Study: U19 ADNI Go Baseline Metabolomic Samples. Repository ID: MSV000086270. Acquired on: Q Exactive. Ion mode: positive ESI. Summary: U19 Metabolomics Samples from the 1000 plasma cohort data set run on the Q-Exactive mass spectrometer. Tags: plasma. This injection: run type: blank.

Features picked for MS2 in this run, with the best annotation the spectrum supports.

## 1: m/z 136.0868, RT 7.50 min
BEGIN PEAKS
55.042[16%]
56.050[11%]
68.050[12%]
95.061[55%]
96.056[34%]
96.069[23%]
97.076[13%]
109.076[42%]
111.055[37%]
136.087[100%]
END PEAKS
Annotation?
Ion formula C7H10N3+; adduct and structure open.
Peak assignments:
56.050 C3H6N+ loss of C4H4N2
68.050 C4H6N+ loss of C3H4N2
95.061 C5H7N2+ loss of C2H3N
96.056 C4H6N3+ loss of C3H4
97.076 C5H9N2+ loss of C2HN
109.076 C6H9N2+ loss of HCN
136.087 precursor

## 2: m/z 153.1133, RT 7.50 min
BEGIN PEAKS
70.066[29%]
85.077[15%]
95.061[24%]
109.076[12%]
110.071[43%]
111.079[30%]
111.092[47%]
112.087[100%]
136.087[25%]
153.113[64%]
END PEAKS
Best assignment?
Ion formula C7H13N4+; adduct and structure open.
Peak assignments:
70.066 C4H8N+ loss of C3H5N3
85.077 C4H9N2+ loss of C3H4N2
95.061 C5H7N2+ loss of C2H6N2
109.076 C6H9N2+ loss of CH4N2
110.071 C5H8N3+ loss of C2H5N
111.092 C6H11N2+ loss of CH2N2
112.087 C5H10N3+ loss of C2H3N
136.087 C7H10N3+ loss of NH3
153.113 precursor

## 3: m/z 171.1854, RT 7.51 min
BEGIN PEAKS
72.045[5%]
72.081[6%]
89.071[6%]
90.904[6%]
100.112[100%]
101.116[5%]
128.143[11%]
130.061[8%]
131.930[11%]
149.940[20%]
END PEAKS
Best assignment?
Ion C10H23N2+, likely [M+H]+ of C10H22N2; structure open.
Peak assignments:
72.081 C4H10N+ loss of C6H13N
100.112 C6H14N+ loss of C4H9N
128.143 C8H18N+ loss of C2H5N

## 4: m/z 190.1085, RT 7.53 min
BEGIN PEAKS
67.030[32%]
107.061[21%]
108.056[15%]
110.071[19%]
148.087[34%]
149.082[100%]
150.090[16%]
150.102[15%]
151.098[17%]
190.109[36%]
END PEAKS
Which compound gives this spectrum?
Ion formula C9H12N5+; adduct and structure open.
Peak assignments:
67.030 C3H3N2+
107.061 C6H7N2+ loss of C3H5N3
108.056 C5H6N3+ loss of C4H6N2
110.071 C5H8N3+ loss of C4H4N2
148.087 C8H10N3+ loss of CH2N2
149.082 C7H9N4+ loss of C2H3N
150.090 C7H10N4+•
150.102 C8H12N3+ loss of CN2
151.098 C7H11N4+ loss of C2HN
190.109 precursor

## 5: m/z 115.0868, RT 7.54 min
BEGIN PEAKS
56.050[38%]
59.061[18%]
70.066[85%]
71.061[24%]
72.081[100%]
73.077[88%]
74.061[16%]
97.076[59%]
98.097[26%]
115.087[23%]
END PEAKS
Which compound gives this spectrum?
Ion C5H11N2O+, likely [M+H]+ of C5H10N2O; structure open.
Peak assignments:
56.050 C3H6N+ loss of C2H5NO
59.061 C2H7N2+ loss of C3H4O
70.066 C4H8N+ loss of CH3NO
71.061 C3H7N2+ loss of C2H4O
72.081 C4H10N+ loss of HNCO
73.077 C3H9N2+ loss of C2H2O
74.061 C3H8NO+ loss of C2H3N
97.076 C5H9N2+ loss of H2O
115.087 precursor

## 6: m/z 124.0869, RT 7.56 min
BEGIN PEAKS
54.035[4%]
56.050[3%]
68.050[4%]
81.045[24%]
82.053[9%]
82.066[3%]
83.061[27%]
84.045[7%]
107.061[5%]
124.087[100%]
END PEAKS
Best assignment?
Ion formula C6H10N3+; adduct and structure open.
Peak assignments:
54.035 C3H4N+ loss of C3H6N2
56.050 C3H6N+ loss of C3H4N2
68.050 C4H6N+ loss of C2H4N2
81.045 C4H5N2+ loss of C2H5N
82.066 C5H8N+ loss of CH2N2
83.061 C4H7N2+ loss of C2H3N
107.061 C6H7N2+ loss of NH3
124.087 precursor

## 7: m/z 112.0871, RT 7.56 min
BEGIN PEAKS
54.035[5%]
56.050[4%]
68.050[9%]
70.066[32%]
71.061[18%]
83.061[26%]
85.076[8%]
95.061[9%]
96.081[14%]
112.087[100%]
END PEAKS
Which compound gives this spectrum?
Ion formula C5H10N3+; adduct and structure open.
Peak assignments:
54.035 C3H4N+ loss of C2H6N2
56.050 C3H6N+ loss of C2H4N2
68.050 C4H6N+ loss of CH4N2
70.066 C4H8N+ loss of CH2N2
71.061 C3H7N2+ loss of C2H3N
83.061 C4H7N2+ loss of CH3N
85.076 C4H9N2+ loss of HCN
95.061 C5H7N2+ loss of NH3
112.087 precursor

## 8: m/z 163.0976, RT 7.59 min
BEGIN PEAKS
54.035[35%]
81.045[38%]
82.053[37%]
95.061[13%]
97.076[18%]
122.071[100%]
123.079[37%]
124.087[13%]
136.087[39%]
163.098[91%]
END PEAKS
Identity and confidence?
Ion formula C8H11N4+; adduct and structure open.
Peak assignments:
54.035 C3H4N+
81.045 C4H5N2+ loss of C4H6N2
95.061 C5H7N2+ loss of C3H4N2
97.076 C5H9N2+ loss of C3H2N2
122.071 C6H8N3+ loss of C2H3N
123.079 C6H9N3+•
124.087 C6H10N3+ loss of C2HN
136.087 C7H10N3+ loss of HCN
163.098 precursor

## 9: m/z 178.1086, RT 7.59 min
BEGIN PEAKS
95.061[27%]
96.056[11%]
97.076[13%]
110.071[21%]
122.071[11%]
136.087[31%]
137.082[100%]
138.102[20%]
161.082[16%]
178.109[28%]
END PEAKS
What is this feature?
Ion formula C8H12N5+; adduct and structure open.
Peak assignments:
95.061 C5H7N2+ loss of C3H5N3
96.056 C4H6N3+ loss of C4H6N2
97.076 C5H9N2+ loss of C3H3N3
110.071 C5H8N3+ loss of C3H4N2
122.071 C6H8N3+ loss of C2H4N2
136.087 C7H10N3+ loss of CH2N2
137.082 C6H9N4+ loss of C2H3N
138.102 C7H12N3+ loss of CN2
161.082 C8H9N4+ loss of NH3
178.109 precursor

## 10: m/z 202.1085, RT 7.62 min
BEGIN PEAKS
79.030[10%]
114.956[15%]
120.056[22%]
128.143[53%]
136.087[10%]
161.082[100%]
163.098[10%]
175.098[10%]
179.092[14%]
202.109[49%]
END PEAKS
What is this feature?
Ion formula C10H12N5+; adduct and structure open.
Peak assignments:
79.030 C4H3N2+
120.056 C6H6N3+ loss of C4H6N2
136.087 C7H10N3+ loss of C3H2N2
161.082 C8H9N4+ loss of C2H3N
163.098 C8H11N4+ loss of C2HN
175.098 C9H11N4+ loss of HCN
202.109 precursor

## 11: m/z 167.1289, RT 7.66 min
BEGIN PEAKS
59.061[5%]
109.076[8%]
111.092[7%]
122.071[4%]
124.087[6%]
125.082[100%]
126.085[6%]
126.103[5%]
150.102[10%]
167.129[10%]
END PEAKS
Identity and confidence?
Ion formula C8H15N4+; adduct and structure open.
Peak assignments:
59.061 C2H7N2+
109.076 C6H9N2+ loss of C2H6N2
111.092 C6H11N2+ loss of C2H4N2
124.087 C6H10N3+ loss of C2H5N
125.082 C5H9N4+ loss of C3H6
126.103 C6H12N3+ loss of C2H3N
150.102 C8H12N3+ loss of NH3
167.129 precursor

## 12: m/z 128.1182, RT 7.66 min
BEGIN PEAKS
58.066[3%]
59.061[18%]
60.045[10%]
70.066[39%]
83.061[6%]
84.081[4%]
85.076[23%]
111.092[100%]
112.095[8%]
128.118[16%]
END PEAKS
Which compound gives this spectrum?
Ion formula C6H14N3+; adduct and structure open.
Peak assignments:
59.061 C2H7N2+ loss of C4H7N
70.066 C4H8N+ loss of C2H6N2
83.061 C4H7N2+ loss of C2H7N
85.076 C4H9N2+ loss of C2H5N
111.092 C6H11N2+ loss of NH3
128.118 precursor
Ranked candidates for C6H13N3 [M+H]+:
2-(2-methyl-4,5-dihydroimidazol-1-yl)ethanamine, CC1=NCCN1CCN: 0.10
other: 0.90

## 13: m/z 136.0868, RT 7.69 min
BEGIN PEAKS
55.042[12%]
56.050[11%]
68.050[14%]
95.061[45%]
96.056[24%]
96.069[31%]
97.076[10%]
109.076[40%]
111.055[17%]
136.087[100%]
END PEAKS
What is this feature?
Ion formula C7H10N3+; adduct and structure open.
Peak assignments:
56.050 C3H6N+ loss of C4H4N2
68.050 C4H6N+ loss of C3H4N2
95.061 C5H7N2+ loss of C2H3N
96.056 C4H6N3+ loss of C3H4
97.076 C5H9N2+ loss of C2HN
109.076 C6H9N2+ loss of HCN
136.087 precursor

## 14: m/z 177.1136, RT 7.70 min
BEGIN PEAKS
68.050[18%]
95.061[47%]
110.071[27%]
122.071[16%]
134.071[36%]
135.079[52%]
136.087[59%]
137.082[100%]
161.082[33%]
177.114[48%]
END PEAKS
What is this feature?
Ion formula C9H13N4+; adduct and structure open.
Peak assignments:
68.050 C4H6N+
95.061 C5H7N2+ loss of C4H6N2
110.071 C5H8N3+ loss of C4H5N
122.071 C6H8N3+ loss of C3H5N
134.071 C7H8N3+ loss of C2H5N
135.079 C7H9N3+•
136.087 C7H10N3+ loss of C2H3N
137.082 C6H9N4+ loss of C3H4
161.082 C8H9N4+ loss of CH4
177.114 precursor

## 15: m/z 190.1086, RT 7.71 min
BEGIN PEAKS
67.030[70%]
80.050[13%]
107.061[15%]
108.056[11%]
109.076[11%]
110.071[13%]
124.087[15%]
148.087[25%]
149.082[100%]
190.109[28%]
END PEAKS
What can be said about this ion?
Ion formula C9H12N5+; adduct and structure open.
Peak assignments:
67.030 C3H3N2+
80.050 C5H6N+
107.061 C6H7N2+ loss of C3H5N3
108.056 C5H6N3+ loss of C4H6N2
109.076 C6H9N2+ loss of C3H3N3
110.071 C5H8N3+ loss of C4H4N2
124.087 C6H10N3+ loss of C3H2N2
148.087 C8H10N3+ loss of CH2N2
149.082 C7H9N4+ loss of C2H3N
190.109 precursor

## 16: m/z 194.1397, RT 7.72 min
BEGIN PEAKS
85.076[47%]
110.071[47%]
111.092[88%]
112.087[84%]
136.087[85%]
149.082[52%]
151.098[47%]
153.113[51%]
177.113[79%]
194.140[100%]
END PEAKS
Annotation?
Ion formula C9H16N5+; adduct and structure open.
Peak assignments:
85.076 C4H9N2+
110.071 C5H8N3+ loss of C4H8N2
111.092 C6H11N2+ loss of C3H5N3
112.087 C5H10N3+ loss of C4H6N2
136.087 C7H10N3+ loss of C2H6N2
149.082 C7H9N4+ loss of C2H7N
151.098 C7H11N4+ loss of C2H5N
153.113 C7H13N4+ loss of C2H3N
194.140 precursor

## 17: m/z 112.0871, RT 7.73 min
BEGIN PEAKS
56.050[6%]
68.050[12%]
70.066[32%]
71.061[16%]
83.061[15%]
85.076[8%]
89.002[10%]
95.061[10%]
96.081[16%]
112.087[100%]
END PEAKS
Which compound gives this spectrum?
Ion formula C5H10N3+; adduct and structure open.
Peak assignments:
56.050 C3H6N+ loss of C2H4N2
68.050 C4H6N+ loss of CH4N2
70.066 C4H8N+ loss of CH2N2
71.061 C3H7N2+ loss of C2H3N
83.061 C4H7N2+ loss of CH3N
85.076 C4H9N2+ loss of HCN
95.061 C5H7N2+ loss of NH3
112.087 precursor

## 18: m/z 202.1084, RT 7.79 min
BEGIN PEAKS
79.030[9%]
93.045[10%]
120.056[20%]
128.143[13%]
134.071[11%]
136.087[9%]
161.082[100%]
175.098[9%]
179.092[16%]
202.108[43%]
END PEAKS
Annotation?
Ion formula C10H12N5+; adduct and structure open.
Peak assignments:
79.030 C4H3N2+
93.045 C5H5N2+
120.056 C6H6N3+ loss of C4H6N2
134.071 C7H8N3+ loss of C3H4N2
136.087 C7H10N3+ loss of C3H2N2
161.082 C8H9N4+ loss of C2H3N
175.098 C9H11N4+ loss of HCN
202.108 precursor

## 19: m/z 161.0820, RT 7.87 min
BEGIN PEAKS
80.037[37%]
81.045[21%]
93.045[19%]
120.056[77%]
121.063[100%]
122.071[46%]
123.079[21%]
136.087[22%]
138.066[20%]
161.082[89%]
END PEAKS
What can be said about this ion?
Ion formula C8H9N4+; adduct and structure open.
Peak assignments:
80.037 C4H4N2+•
81.045 C4H5N2+ loss of C4H4N2
93.045 C5H5N2+ loss of C3H4N2
120.056 C6H6N3+ loss of C2H3N
121.063 C6H7N3+•
122.071 C6H8N3+ loss of C2HN
161.082 precursor

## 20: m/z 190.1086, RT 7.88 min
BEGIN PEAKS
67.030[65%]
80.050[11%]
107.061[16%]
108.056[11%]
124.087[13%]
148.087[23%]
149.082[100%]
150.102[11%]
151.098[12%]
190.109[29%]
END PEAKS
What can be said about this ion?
Ion formula C9H12N5+; adduct and structure open.
Peak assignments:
67.030 C3H3N2+
80.050 C5H6N+
107.061 C6H7N2+ loss of C3H5N3
108.056 C5H6N3+ loss of C4H6N2
124.087 C6H10N3+ loss of C3H2N2
148.087 C8H10N3+ loss of CH2N2
149.082 C7H9N4+ loss of C2H3N
150.102 C8H12N3+ loss of CN2
151.098 C7H11N4+ loss of C2HN
190.109 precursor

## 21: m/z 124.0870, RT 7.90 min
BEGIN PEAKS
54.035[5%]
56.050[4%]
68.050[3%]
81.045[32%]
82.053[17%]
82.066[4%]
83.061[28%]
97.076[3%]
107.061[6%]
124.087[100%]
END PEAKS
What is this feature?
Ion formula C6H10N3+; adduct and structure open.
Peak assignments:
54.035 C3H4N+ loss of C3H6N2
56.050 C3H6N+ loss of C3H4N2
68.050 C4H6N+ loss of C2H4N2
81.045 C4H5N2+ loss of C2H5N
82.066 C5H8N+ loss of CH2N2
83.061 C4H7N2+ loss of C2H3N
97.076 C5H9N2+ loss of HCN
107.061 C6H7N2+ loss of NH3
124.087 precursor

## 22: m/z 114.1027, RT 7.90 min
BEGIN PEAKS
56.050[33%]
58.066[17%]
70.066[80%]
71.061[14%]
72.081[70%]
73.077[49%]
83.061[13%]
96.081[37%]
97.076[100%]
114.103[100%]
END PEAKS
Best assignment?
Ion formula C5H12N3+; adduct and structure open.
Peak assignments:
56.050 C3H6N+ loss of C2H6N2
58.066 C3H8N+ loss of C2H4N2
70.066 C4H8N+ loss of CH4N2
71.061 C3H7N2+ loss of C2H5N
72.081 C4H10N+ loss of CH2N2
73.077 C3H9N2+ loss of C2H3N
83.061 C4H7N2+ loss of CH5N
97.076 C5H9N2+ loss of NH3
114.103 precursor

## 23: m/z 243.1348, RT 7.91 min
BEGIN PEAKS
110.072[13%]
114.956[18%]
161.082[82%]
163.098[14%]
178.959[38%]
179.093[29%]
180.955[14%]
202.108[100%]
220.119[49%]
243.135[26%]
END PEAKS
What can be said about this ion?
Ion formula C12H15N6+; adduct and structure open. Another ion of the same compound would help confirm this.
Peak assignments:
110.072 C5H8N3+
161.082 C8H9N4+ loss of C4H6N2
163.098 C8H11N4+ loss of C4H4N2
202.108 C10H12N5+ loss of C2H3N
243.135 precursor

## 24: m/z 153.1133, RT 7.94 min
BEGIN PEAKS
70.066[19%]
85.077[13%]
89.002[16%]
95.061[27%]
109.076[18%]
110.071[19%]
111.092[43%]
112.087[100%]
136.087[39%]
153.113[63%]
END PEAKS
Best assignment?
Ion formula C7H13N4+; adduct and structure open.
Peak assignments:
70.066 C4H8N+ loss of C3H5N3
85.077 C4H9N2+ loss of C3H4N2
95.061 C5H7N2+ loss of C2H6N2
109.076 C6H9N2+ loss of CH4N2
110.071 C5H8N3+ loss of C2H5N
111.092 C6H11N2+ loss of CH2N2
112.087 C5H10N3+ loss of C2H3N
136.087 C7H10N3+ loss of NH3
153.113 precursor

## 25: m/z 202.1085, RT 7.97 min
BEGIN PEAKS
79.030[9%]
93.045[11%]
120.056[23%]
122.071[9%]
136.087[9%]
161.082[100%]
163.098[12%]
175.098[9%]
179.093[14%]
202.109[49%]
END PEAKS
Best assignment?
Ion formula C10H12N5+; adduct and structure open.
Peak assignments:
79.030 C4H3N2+
93.045 C5H5N2+
120.056 C6H6N3+ loss of C4H6N2
122.071 C6H8N3+ loss of C4H4N2
136.087 C7H10N3+ loss of C3H2N2
161.082 C8H9N4+ loss of C2H3N
163.098 C8H11N4+ loss of C2HN
175.098 C9H11N4+ loss of HCN
202.109 precursor

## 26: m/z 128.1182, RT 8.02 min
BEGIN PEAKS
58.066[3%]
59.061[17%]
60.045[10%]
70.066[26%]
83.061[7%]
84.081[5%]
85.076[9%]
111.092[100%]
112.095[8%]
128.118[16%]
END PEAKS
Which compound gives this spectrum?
Ion formula C6H14N3+; adduct and structure open.
Peak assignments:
59.061 C2H7N2+ loss of C4H7N
70.066 C4H8N+ loss of C2H6N2
83.061 C4H7N2+ loss of C2H7N
84.081 C5H10N+ loss of CH4N2
85.076 C4H9N2+ loss of C2H5N
111.092 C6H11N2+ loss of NH3
128.118 precursor
Ranked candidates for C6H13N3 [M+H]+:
2-(2-methyl-4,5-dihydroimidazol-1-yl)ethanamine, CC1=NCCN1CCN: 0.10
other: 0.90

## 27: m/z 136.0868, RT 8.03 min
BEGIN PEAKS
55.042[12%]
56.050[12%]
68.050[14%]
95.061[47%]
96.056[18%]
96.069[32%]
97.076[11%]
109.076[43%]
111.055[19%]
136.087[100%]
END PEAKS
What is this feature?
Ion formula C7H10N3+; adduct and structure open.
Peak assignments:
56.050 C3H6N+ loss of C4H4N2
68.050 C4H6N+ loss of C3H4N2
95.061 C5H7N2+ loss of C2H3N
96.056 C4H6N3+ loss of C3H4
97.076 C5H9N2+ loss of C2HN
109.076 C6H9N2+ loss of HCN
136.087 precursor

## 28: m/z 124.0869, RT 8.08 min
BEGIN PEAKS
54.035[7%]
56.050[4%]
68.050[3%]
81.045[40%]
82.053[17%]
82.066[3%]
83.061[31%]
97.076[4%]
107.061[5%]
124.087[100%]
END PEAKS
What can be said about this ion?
Ion formula C6H10N3+; adduct and structure open.
Peak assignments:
54.035 C3H4N+ loss of C3H6N2
56.050 C3H6N+ loss of C3H4N2
68.050 C4H6N+ loss of C2H4N2
81.045 C4H5N2+ loss of C2H5N
82.066 C5H8N+ loss of CH2N2
83.061 C4H7N2+ loss of C2H3N
97.076 C5H9N2+ loss of HCN
107.061 C6H7N2+ loss of NH3
124.087 precursor

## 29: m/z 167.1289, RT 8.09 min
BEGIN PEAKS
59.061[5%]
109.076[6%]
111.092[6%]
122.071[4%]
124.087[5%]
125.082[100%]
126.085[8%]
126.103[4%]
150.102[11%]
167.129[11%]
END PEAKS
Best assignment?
Ion formula C8H15N4+; adduct and structure open.
Peak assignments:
59.061 C2H7N2+
109.076 C6H9N2+ loss of C2H6N2
111.092 C6H11N2+ loss of C2H4N2
124.087 C6H10N3+ loss of C2H5N
125.082 C5H9N4+ loss of C3H6
126.103 C6H12N3+ loss of C2H3N
150.102 C8H12N3+ loss of NH3
167.129 precursor

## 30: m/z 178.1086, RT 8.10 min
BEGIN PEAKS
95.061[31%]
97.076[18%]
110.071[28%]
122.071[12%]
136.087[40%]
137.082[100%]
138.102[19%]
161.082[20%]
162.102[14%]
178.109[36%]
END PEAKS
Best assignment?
Ion formula C8H12N5+; adduct and structure open.
Peak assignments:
95.061 C5H7N2+ loss of C3H5N3
97.076 C5H9N2+ loss of C3H3N3
110.071 C5H8N3+ loss of C3H4N2
122.071 C6H8N3+ loss of C2H4N2
136.087 C7H10N3+ loss of CH2N2
137.082 C6H9N4+ loss of C2H3N
138.102 C7H12N3+ loss of CN2
161.082 C8H9N4+ loss of NH3
178.109 precursor

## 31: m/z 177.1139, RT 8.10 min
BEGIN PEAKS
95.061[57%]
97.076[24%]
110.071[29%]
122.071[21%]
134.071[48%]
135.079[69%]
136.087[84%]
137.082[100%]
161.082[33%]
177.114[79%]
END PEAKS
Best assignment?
Ion formula C9H13N4+; adduct and structure open.
Peak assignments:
95.061 C5H7N2+ loss of C4H6N2
97.076 C5H9N2+ loss of C4H4N2
110.071 C5H8N3+ loss of C4H5N
122.071 C6H8N3+ loss of C3H5N
134.071 C7H8N3+ loss of C2H5N
135.079 C7H9N3+•
136.087 C7H10N3+ loss of C2H3N
137.082 C6H9N4+ loss of C3H4
161.082 C8H9N4+ loss of CH4
177.114 precursor

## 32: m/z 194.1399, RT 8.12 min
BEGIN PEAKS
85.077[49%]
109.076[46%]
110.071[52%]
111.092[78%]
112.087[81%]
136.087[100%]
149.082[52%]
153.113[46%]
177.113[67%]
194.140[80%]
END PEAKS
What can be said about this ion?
Ion formula C9H16N5+; adduct and structure open.
Peak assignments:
85.077 C4H9N2+
109.076 C6H9N2+ loss of C3H7N3
110.071 C5H8N3+ loss of C4H8N2
111.092 C6H11N2+ loss of C3H5N3
112.087 C5H10N3+ loss of C4H6N2
136.087 C7H10N3+ loss of C2H6N2
149.082 C7H9N4+ loss of C2H7N
153.113 C7H13N4+ loss of C2H3N
194.140 precursor

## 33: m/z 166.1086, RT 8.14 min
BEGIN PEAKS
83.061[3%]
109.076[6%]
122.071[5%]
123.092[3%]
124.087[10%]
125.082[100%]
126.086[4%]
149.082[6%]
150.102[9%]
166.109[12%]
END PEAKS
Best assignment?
Ion formula C7H12N5+; adduct and structure open.
Peak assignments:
109.076 C6H9N2+ loss of CH3N3
122.071 C6H8N3+ loss of CH4N2
124.087 C6H10N3+ loss of CH2N2
125.082 C5H9N4+ loss of C2H3N
149.082 C7H9N4+ loss of NH3
166.109 precursor

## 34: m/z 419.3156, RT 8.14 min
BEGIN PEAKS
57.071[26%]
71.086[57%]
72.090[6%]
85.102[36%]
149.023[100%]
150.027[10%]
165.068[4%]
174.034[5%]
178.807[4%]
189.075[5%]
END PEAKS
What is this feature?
No confident match or formula.

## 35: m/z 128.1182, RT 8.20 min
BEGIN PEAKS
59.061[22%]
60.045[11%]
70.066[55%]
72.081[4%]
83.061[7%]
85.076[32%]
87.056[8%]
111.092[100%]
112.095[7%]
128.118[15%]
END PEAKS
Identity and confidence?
Ion formula C6H14N3+; adduct and structure open.
Peak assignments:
59.061 C2H7N2+ loss of C4H7N
70.066 C4H8N+ loss of C2H6N2
72.081 C4H10N+ loss of C2H4N2
83.061 C4H7N2+ loss of C2H7N
85.076 C4H9N2+ loss of C2H5N
111.092 C6H11N2+ loss of NH3
128.118 precursor
Ranked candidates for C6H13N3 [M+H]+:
2-(2-methyl-4,5-dihydroimidazol-1-yl)ethanamine, CC1=NCCN1CCN: 0.10
other: 0.90

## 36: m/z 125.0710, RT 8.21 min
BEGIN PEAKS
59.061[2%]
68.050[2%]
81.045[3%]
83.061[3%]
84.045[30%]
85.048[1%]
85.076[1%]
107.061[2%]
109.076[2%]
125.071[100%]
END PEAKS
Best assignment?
Ion formula C6H9N2O+; adduct and structure open.
Peak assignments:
59.061 C2H7N2+ loss of C4H2O
68.050 C4H6N+ loss of C2H3NO
81.045 C4H5N2+ loss of C2H4O
83.061 C4H7N2+ loss of C2H2O
84.045 C4H6NO+ loss of C2H3N
107.061 C6H7N2+ loss of H2O
125.071 precursor

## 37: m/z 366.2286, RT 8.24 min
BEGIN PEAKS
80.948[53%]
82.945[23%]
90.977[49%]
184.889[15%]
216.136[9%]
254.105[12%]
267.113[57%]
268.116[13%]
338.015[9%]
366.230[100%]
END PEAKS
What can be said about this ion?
Unassigned.

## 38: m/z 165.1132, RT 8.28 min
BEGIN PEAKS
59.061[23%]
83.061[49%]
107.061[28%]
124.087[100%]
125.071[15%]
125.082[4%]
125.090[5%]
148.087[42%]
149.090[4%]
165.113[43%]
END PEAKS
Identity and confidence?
Ion formula C8H13N4+; adduct and structure open.
Peak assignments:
59.061 C2H7N2+
83.061 C4H7N2+ loss of C4H6N2
107.061 C6H7N2+ loss of C2H6N2
124.087 C6H10N3+ loss of C2H3N
125.082 C5H9N4+ loss of C3H4
148.087 C8H10N3+ loss of NH3
165.113 precursor
